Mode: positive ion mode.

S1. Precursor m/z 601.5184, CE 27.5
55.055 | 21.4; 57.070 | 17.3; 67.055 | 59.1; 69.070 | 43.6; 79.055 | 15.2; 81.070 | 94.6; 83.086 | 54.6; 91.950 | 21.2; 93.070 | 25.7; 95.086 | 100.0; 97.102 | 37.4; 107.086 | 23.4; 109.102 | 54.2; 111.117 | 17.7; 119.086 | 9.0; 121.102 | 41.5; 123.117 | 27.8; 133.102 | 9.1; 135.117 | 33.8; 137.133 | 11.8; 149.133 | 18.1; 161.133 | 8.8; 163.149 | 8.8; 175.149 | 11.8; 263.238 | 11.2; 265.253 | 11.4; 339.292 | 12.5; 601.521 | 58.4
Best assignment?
Composition C39H69O4+; not identified further. Class: Glycerolipids. Estimated probability 0.99. Observed at 20.7 min.
Peaks: 55.055: C4H7+; 57.070: C4H9+; 67.055: C5H7+; 69.070: C5H9+; 79.055: C6H7+; 81.070: C6H9+; 83.086: C6H11+; 93.070: C7H9+; 95.086: C7H11+; 97.102: C7H13+; 107.086: C8H11+; 109.102: C8H13+; 111.117: C8H15+; 119.086: C9H11+; 121.102: C9H13+; 123.117: C9H15+; 133.102: C10H13+; 135.117: C10H15+; 137.133: C10H17+; 149.133: C11H17+; 161.133: C12H17+; 163.149: C12H19+; 175.149: C13H19+; 263.238: C18H31O+; 265.253: C18H33O+; 339.292: C21H39O3+; 601.521: C39H69O4+ precursor

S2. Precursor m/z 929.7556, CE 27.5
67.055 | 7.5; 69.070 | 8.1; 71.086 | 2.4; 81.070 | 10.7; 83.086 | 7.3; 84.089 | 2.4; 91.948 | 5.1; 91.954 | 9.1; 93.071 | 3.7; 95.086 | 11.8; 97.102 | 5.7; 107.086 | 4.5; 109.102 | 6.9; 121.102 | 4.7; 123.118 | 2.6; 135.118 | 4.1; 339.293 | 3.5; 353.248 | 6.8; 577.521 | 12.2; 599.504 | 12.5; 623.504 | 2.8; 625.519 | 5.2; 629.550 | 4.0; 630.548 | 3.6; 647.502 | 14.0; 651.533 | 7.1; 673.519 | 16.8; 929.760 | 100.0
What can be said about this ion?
Tentative composition C59H102NaO6+. Observed at 20.8 min.
Peaks: 67.055: C5H7+; 69.070: C5H9+; 71.086: C5H11+; 81.070: C6H9+; 83.086: C6H11+; 93.071: C7H9+; 95.086: C7H11+; 97.102: C7H13+; 107.086: C8H11+; 109.102: C8H13+; 121.102: C9H13+; 123.118: C9H15+; 135.118: C10H15+; 339.293: C21H39O3+; 673.519: C43H70NaO4+; 929.760: C59H102NaO6+ precursor

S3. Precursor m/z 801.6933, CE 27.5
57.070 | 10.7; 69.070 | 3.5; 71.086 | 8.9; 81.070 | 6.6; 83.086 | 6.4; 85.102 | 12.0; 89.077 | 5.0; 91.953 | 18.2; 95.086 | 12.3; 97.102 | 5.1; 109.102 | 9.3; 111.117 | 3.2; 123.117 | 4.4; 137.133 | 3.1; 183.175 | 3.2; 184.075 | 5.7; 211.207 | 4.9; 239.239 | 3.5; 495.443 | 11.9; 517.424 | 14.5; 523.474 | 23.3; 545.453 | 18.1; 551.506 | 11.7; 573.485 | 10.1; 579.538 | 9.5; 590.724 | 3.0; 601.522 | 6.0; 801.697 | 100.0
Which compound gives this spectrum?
Tentative composition C49H94NaO6+. Observed at 20.8 min.
Peaks: 57.070: C4H9+; 69.070: C5H9+; 71.086: C5H11+; 81.070: C6H9+; 83.086: C6H11+; 85.102: C6H13+; 95.086: C7H11+; 97.102: C7H13+; 109.102: C8H13+; 111.117: C8H15+; 123.117: C9H15+; 137.133: C10H17+; 183.175: C12H23O+; 211.207: C14H27O+; 239.239: C16H31O+; 517.424: C31H58NaO4+; 545.453: C33H62NaO4+; 573.485: C35H66NaO4+; 601.522: C37H70NaO4+; 801.697: C49H94NaO6+ precursor

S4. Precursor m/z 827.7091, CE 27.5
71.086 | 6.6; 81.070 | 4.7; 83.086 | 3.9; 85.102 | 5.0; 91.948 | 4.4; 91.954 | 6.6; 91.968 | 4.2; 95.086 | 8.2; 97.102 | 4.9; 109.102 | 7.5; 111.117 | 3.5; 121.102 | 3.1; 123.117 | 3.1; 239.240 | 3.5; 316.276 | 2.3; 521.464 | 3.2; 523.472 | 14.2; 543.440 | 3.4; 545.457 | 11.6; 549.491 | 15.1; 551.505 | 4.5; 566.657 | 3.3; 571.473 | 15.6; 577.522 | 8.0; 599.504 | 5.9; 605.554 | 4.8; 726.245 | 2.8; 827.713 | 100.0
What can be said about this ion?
C51H96NaO6+; most likely C51H96O6 as [M+Na]+. No structure assigned. Estimated probability 0.90. Observed at 20.9 min.
Peaks: 71.086: C5H11+; 81.070: C6H9+; 83.086: C6H11+; 85.102: C6H13+; 95.086: C7H11+; 97.102: C7H13+; 109.102: C8H13+; 111.117: C8H15+; 121.102: C9H13+; 123.117: C9H15+; 239.240: C16H31O+; 543.440: C33H60NaO4+; 571.473: C35H64NaO4+; 599.504: C37H68NaO4+; 827.713: C51H96NaO6+ precursor

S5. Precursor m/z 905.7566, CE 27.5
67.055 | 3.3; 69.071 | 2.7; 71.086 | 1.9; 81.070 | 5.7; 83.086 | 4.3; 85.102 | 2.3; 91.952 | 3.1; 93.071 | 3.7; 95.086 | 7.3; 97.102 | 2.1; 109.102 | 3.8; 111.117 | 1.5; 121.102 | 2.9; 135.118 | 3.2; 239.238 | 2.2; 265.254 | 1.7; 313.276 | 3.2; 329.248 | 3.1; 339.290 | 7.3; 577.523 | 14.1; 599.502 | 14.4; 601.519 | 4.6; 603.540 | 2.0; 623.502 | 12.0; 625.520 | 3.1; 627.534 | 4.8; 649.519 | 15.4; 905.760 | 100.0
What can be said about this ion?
C57H102NaO6+; most likely C57H102O6 as [M+Na]+. No structure assigned. Estimated probability 0.90. Observed at 20.9 min.
Peaks: 67.055: C5H7+; 69.071: C5H9+; 71.086: C5H11+; 81.070: C6H9+; 83.086: C6H11+; 85.102: C6H13+; 93.071: C7H9+; 95.086: C7H11+; 97.102: C7H13+; 109.102: C8H13+; 111.117: C8H15+; 121.102: C9H13+; 135.118: C10H15+; 239.238: C16H31O+; 265.254: C18H33O+; 313.276: C19H37O3+; 649.519: C41H70NaO4+; 905.760: C57H102NaO6+ precursor

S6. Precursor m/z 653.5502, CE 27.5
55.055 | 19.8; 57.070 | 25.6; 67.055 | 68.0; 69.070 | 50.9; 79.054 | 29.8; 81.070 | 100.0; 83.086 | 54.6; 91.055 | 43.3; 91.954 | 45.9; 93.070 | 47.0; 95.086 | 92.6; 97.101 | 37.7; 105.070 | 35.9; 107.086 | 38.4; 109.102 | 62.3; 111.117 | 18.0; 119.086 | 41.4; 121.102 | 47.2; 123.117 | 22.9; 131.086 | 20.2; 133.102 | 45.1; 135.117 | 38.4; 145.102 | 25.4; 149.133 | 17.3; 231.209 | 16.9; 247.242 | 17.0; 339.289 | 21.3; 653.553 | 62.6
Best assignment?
Composition C43H73O4+; not identified further. Estimated probability 0.91. Observed at 20.9 min.
Peaks: 55.055: C4H7+; 57.070: C4H9+; 67.055: C5H7+; 69.070: C5H9+; 79.054: C6H7+; 81.070: C6H9+; 83.086: C6H11+; 91.055: C7H7+; 93.070: C7H9+; 95.086: C7H11+; 97.101: C7H13+; 105.070: C8H9+; 107.086: C8H11+; 109.102: C8H13+; 111.117: C8H15+; 119.086: C9H11+; 121.102: C9H13+; 123.117: C9H15+; 131.086: C10H11+; 133.102: C10H13+; 135.117: C10H15+; 145.102: C11H13+; 149.133: C11H17+; 247.242: C18H31+; 339.289: C21H39O3+; 653.553: C43H73O4+ precursor

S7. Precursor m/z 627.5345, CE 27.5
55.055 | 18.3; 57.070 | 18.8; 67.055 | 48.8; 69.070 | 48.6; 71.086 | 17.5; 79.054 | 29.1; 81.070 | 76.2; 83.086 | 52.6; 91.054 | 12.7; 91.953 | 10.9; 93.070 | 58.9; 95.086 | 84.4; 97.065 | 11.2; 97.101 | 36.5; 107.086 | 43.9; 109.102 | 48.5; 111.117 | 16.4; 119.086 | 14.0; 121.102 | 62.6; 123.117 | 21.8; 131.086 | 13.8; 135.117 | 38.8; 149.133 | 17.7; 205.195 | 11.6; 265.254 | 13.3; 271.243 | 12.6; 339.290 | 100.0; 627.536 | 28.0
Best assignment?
C41H71O4+; most likely C41H72O5 as [M+H-H2O]+. No structure assigned. Estimated probability 0.97. Observed at 21.0 min.
Peaks: 55.055: C4H7+; 57.070: C4H9+; 67.055: C5H7+; 69.070: C5H9+; 71.086: C5H11+; 79.054: C6H7+; 81.070: C6H9+; 83.086: C6H11+; 91.054: C7H7+; 93.070: C7H9+; 95.086: C7H11+; 97.065: C6H9O+; 97.101: C7H13+; 107.086: C8H11+; 109.102: C8H13+; 111.117: C8H15+; 119.086: C9H11+; 121.102: C9H13+; 123.117: C9H15+; 131.086: C10H11+; 135.117: C10H15+; 149.133: C11H17+; 205.195: C15H25+; 265.254: C18H33O+; 271.243: C20H31+; 339.290: C21H39O3+; 627.536: C41H71O4+ precursor

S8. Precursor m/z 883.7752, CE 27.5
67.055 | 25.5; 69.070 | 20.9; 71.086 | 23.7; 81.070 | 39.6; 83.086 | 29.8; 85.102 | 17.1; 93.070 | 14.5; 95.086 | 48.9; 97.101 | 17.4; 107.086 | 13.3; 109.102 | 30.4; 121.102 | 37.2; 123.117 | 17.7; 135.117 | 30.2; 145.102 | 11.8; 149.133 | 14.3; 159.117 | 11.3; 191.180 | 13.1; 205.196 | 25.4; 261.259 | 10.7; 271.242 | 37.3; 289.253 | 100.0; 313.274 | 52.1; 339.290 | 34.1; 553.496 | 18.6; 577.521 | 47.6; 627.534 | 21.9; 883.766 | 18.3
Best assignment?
C57H103O6+; most likely C57H102O6 as [M+H]+. No structure assigned. Estimated probability 0.96. Observed at 21.0 min.
Peaks: 67.055: C5H7+; 69.070: C5H9+; 71.086: C5H11+; 81.070: C6H9+; 83.086: C6H11+; 85.102: C6H13+; 93.070: C7H9+; 95.086: C7H11+; 97.101: C7H13+; 107.086: C8H11+; 109.102: C8H13+; 121.102: C9H13+; 123.117: C9H15+; 135.117: C10H15+; 145.102: C11H13+; 149.133: C11H17+; 159.117: C12H15+; 191.180: C14H23+; 205.196: C15H25+; 261.259: C19H33+; 271.242: C20H31+; 289.253: C20H33O+; 313.274: C19H37O3+; 339.290: C21H39O3+; 553.496: C38H65O2+; 577.521: C37H69O4+; 627.534: C41H71O4+

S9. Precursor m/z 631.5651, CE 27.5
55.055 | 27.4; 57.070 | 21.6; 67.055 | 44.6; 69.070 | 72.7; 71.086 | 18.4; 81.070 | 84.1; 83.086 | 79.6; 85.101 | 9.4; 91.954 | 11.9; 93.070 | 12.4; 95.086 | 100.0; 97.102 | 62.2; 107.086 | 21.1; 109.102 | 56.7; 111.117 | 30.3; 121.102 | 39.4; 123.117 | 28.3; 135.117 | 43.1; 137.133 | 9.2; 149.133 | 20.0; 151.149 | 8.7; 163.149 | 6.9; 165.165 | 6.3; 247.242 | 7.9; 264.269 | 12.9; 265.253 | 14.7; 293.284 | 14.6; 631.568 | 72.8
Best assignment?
Composition C41H75O4+; not identified further. Estimated probability 0.99. Observed at 21.1 min.
Peaks: 55.055: C4H7+; 57.070: C4H9+; 67.055: C5H7+; 69.070: C5H9+; 71.086: C5H11+; 81.070: C6H9+; 83.086: C6H11+; 85.101: C6H13+; 93.070: C7H9+; 95.086: C7H11+; 97.102: C7H13+; 107.086: C8H11+; 109.102: C8H13+; 111.117: C8H15+; 121.102: C9H13+; 123.117: C9H15+; 135.117: C10H15+; 137.133: C10H17+; 149.133: C11H17+; 151.149: C11H19+; 163.149: C12H19+; 165.165: C12H21+; 247.242: C18H31+; 265.253: C18H33O+; 293.284: C20H37O+; 631.568: C41H75O4+ precursor

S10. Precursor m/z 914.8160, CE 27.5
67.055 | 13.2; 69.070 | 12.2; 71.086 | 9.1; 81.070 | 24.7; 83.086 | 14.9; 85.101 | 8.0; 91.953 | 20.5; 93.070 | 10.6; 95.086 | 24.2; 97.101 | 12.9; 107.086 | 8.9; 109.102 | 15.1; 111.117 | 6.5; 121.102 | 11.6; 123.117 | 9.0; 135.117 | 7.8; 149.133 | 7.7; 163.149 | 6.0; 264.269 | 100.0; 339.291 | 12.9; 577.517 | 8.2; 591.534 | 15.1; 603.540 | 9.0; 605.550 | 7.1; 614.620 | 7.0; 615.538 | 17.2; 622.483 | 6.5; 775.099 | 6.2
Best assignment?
Composition C58H108NO6+; not identified further. Estimated probability 0.99. Observed at 21.2 min.
Peaks: 67.055: C5H7+; 69.070: C5H9+; 71.086: C5H11+; 81.070: C6H9+; 83.086: C6H11+; 85.101: C6H13+; 93.070: C7H9+; 95.086: C7H11+; 97.101: C7H13+; 107.086: C8H11+; 109.102: C8H13+; 111.117: C8H15+; 121.102: C9H13+; 123.117: C9H15+; 135.117: C10H15+; 149.133: C11H17+; 163.149: C12H19+; 264.269: C18H34N+; 339.291: C21H39O3+; 577.517: C37H69O4+; 591.534: C38H71O4+; 603.540: C39H71O4+; 605.550: C39H73O4+; 614.620: C42H80NO+; 615.538: C40H71O4+

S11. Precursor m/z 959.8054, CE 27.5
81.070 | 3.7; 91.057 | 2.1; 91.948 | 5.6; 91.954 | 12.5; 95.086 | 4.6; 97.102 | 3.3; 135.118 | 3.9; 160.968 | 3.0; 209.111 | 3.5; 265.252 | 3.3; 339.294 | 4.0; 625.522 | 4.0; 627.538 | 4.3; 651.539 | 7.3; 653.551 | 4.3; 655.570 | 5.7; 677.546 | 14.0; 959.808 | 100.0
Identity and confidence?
Tentative composition C61H108NaO6+. Observed at 21.2 min.
Peaks: 81.070: C6H9+; 95.086: C7H11+; 97.102: C7H13+; 135.118: C10H15+; 339.294: C21H39O3+; 959.808: C61H108NaO6+ precursor

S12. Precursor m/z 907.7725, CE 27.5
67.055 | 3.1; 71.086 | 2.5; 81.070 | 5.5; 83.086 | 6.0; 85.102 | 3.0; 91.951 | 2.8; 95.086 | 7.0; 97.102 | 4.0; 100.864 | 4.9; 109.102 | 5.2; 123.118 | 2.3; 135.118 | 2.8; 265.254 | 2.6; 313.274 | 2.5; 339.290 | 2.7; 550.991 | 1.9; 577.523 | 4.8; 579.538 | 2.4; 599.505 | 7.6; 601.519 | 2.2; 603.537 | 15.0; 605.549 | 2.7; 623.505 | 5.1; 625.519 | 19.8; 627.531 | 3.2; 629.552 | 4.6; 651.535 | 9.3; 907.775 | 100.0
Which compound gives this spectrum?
Tentative composition C57H104NaO6+. Observed at 21.3 min.
Peaks: 67.055: C5H7+; 71.086: C5H11+; 81.070: C6H9+; 83.086: C6H11+; 85.102: C6H13+; 95.086: C7H11+; 97.102: C7H13+; 109.102: C8H13+; 123.118: C9H15+; 135.118: C10H15+; 265.254: C18H33O+; 313.274: C19H37O3+; 623.505: C39H68NaO4+; 651.535: C41H72NaO4+; 907.775: C57H104NaO6+ precursor

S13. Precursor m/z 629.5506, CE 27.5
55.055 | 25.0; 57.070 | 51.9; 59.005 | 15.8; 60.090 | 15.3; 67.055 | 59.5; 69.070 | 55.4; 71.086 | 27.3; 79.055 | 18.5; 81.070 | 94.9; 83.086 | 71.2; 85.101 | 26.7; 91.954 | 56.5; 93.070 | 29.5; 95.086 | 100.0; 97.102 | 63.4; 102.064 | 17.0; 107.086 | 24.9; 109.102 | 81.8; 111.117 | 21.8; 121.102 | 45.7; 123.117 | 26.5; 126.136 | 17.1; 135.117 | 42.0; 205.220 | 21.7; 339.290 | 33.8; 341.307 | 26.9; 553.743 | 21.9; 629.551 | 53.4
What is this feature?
Composition C39H74NaO4+; not identified further. Another ion of the same compound would help confirm this. Estimated probability 0.95. Observed at 21.3 min.
Peaks: 55.055: C4H7+; 57.070: C4H9+; 67.055: C5H7+; 69.070: C5H9+; 71.086: C5H11+; 79.055: C6H7+; 81.070: C6H9+; 83.086: C6H11+; 85.101: C6H13+; 93.070: C7H9+; 95.086: C7H11+; 97.102: C7H13+; 107.086: C8H11+; 109.102: C8H13+; 111.117: C8H15+; 121.102: C9H13+; 123.117: C9H15+; 135.117: C10H15+; 341.307: C21H41O3+; 629.551: C39H74NaO4+ precursor

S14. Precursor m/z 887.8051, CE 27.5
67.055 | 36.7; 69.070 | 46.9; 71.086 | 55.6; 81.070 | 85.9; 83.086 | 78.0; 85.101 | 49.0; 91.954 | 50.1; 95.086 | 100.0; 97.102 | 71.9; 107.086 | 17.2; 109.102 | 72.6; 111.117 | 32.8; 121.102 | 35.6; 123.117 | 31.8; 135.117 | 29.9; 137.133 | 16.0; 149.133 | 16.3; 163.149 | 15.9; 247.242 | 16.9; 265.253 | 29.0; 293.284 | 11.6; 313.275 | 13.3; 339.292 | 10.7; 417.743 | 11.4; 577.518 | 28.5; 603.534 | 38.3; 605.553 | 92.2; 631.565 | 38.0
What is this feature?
C57H107O6+; most likely C57H106O6 as [M+H]+. No structure assigned. Class: Glycerolipids. Estimated probability 0.90. Observed at 21.4 min.
Peaks: 67.055: C5H7+; 69.070: C5H9+; 71.086: C5H11+; 81.070: C6H9+; 83.086: C6H11+; 85.101: C6H13+; 95.086: C7H11+; 97.102: C7H13+; 107.086: C8H11+; 109.102: C8H13+; 111.117: C8H15+; 121.102: C9H13+; 123.117: C9H15+; 135.117: C10H15+; 137.133: C10H17+; 149.133: C11H17+; 163.149: C12H19+; 247.242: C18H31+; 265.253: C18H33O+; 293.284: C20H37O+; 313.275: C19H37O3+; 339.292: C21H39O3+; 577.518: C37H69O4+; 603.534: C39H71O4+; 605.553: C39H73O4+; 631.565: C41H75O4+

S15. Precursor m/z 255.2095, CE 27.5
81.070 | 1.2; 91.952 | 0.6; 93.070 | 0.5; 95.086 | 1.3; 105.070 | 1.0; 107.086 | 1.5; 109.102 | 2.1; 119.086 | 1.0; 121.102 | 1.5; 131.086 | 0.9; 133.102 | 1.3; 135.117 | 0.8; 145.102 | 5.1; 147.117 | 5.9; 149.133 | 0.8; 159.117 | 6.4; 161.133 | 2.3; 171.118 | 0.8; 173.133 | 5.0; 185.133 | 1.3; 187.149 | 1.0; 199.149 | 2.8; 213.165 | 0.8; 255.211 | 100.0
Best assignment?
Composition C19H27+; not identified further. Estimated probability 1.00. Observed at 21.6 min.
Peaks: 81.070: C6H9+; 93.070: C7H9+; 95.086: C7H11+; 105.070: C8H9+; 107.086: C8H11+; 109.102: C8H13+; 119.086: C9H11+; 121.102: C9H13+; 131.086: C10H11+; 133.102: C10H13+; 135.117: C10H15+; 145.102: C11H13+; 147.117: C11H15+; 149.133: C11H17+; 159.117: C12H15+ (loss of C7H12); 161.133: C12H17+ (loss of C7H10); 171.118: C13H15+ (loss of C6H12); 173.133: C13H17+ (loss of C6H10); 185.133: C14H17+ (loss of C5H10); 187.149: C14H19+ (loss of C5H8); 199.149: C15H19+ (loss of C4H8); 213.165: C16H21+ (loss of C3H6); 255.211: C19H27+ precursor
Structure candidates for C19H30O2 [M+H-2H2O]+, most likely first: CC12C=CCC1C1C(O)CC3CC(O)CCC3(C)C1CC2: 10%; not listed: 90%

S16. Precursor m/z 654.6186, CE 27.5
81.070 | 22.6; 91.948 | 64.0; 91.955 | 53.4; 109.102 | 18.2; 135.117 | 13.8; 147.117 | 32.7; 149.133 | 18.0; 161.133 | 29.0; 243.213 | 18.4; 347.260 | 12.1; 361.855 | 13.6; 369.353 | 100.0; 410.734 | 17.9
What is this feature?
Level 3: CE 17:1 | C44H76O2 | [M+NH4]+. Observed at 21.8 min.
Peaks: 81.070: C6H9+; 109.102: C8H13+; 135.117: C10H15+; 147.117: C11H15+; 149.133: C11H17+; 161.133: C12H17+; 243.213: C18H27+; 369.353: C27H45+

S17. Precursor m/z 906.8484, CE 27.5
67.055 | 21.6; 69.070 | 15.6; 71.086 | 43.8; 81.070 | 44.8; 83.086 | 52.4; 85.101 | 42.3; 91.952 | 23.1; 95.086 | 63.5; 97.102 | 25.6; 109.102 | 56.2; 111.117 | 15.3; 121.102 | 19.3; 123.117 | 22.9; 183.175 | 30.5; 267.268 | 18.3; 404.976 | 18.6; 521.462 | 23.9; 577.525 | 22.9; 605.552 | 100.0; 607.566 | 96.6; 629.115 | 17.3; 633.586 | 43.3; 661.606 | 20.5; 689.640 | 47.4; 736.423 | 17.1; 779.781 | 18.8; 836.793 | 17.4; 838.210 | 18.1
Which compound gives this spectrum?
Composition C57H112NO6+; not identified further. Estimated probability 0.95. Observed at 21.9 min.
Peaks: 67.055: C5H7+; 69.070: C5H9+; 71.086: C5H11+; 81.070: C6H9+; 83.086: C6H11+; 85.101: C6H13+; 95.086: C7H11+; 97.102: C7H13+; 109.102: C8H13+; 111.117: C8H15+; 121.102: C9H13+; 123.117: C9H15+; 183.175: C12H23O+; 267.268: C18H35O+; 521.462: C33H61O4+; 577.525: C37H69O4+; 605.552: C39H73O4+; 607.566: C39H75O4+; 633.586: C41H77O4+; 689.640: C45H85O4+; 779.781: C51H103O4+; 836.793: C56H102NO3+ (loss of CH10O3)

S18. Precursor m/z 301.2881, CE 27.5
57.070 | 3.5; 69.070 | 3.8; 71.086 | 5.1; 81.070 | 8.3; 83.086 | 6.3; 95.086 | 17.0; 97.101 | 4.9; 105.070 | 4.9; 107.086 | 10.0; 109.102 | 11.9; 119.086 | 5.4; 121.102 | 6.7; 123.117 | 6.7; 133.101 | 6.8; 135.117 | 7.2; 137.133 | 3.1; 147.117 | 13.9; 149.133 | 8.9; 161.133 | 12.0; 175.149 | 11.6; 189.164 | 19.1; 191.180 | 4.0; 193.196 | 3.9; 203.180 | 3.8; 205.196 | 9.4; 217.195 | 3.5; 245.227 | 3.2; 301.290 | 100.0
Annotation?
Composition C22H37+; not identified further. Estimated probability 0.97. Observed at 21.9 min.
Peaks: 57.070: C4H9+; 69.070: C5H9+; 71.086: C5H11+; 81.070: C6H9+; 83.086: C6H11+; 95.086: C7H11+; 97.101: C7H13+; 105.070: C8H9+; 107.086: C8H11+; 109.102: C8H13+; 119.086: C9H11+; 121.102: C9H13+; 123.117: C9H15+; 133.101: C10H13+; 135.117: C10H15+; 137.133: C10H17+; 147.117: C11H15+; 149.133: C11H17+; 161.133: C12H17+; 175.149: C13H19+; 189.164: C14H21+; 191.180: C14H23+; 193.196: C14H25+; 203.180: C15H23+ (loss of C7H14); 205.196: C15H25+ (loss of C7H12); 217.195: C16H25+ (loss of C6H12); 245.227: C18H29+ (loss of C4H8); 301.290: C22H37+ precursor

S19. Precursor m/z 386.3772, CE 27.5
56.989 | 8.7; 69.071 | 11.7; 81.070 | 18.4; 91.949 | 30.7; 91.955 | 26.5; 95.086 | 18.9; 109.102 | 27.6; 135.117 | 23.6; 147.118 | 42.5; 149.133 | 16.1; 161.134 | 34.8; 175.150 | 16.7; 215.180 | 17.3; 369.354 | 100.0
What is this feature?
Composition C27H48N+; not identified further. Class: Steroids and steroid derivatives. Estimated probability 1.00. Observed at 22.0 min.
Peaks: 69.071: C5H9+; 81.070: C6H9+; 95.086: C7H11+; 109.102: C8H13+; 135.117: C10H15+; 147.118: C11H15+; 149.133: C11H17+; 161.134: C12H17+; 175.150: C13H19+; 215.180: C16H23+; 369.354: C27H45+ (loss of NH3)

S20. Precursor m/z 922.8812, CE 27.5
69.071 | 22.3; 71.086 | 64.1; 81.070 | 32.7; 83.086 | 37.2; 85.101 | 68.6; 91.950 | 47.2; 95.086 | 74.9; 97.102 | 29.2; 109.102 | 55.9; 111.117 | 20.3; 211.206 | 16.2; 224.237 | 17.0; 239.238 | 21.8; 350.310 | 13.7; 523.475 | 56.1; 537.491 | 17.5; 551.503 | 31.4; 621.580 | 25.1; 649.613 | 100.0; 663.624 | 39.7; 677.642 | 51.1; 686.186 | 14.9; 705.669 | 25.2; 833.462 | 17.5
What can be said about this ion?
Composition C58H116NO6+; not identified further. Estimated probability 0.96. Observed at 22.2 min.
Peaks: 69.071: C5H9+; 71.086: C5H11+; 81.070: C6H9+; 83.086: C6H11+; 85.101: C6H13+; 95.086: C7H11+; 97.102: C7H13+; 109.102: C8H13+; 111.117: C8H15+; 211.206: C14H27O+; 224.237: C15H30N+; 239.238: C16H31O+; 523.475: C33H63O4+; 537.491: C34H65O4+; 551.503: C35H67O4+; 621.580: C40H77O4+; 649.613: C42H81O4+; 663.624: C43H83O4+; 677.642: C44H85O4+

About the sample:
Organism: Mus musculus
Mass spectrometer: Thermo Q Exactive Orbitrap
Treatment: dimethyl fumarate
Material: blood plasma
Medium: linoleic acid-enriched diet
Sample metadata: sample source: Plasma; chromatography: Reversed phase; Thermo Acclaim C30 (150 x 2.1mm,3um); diet: LA
Dataset: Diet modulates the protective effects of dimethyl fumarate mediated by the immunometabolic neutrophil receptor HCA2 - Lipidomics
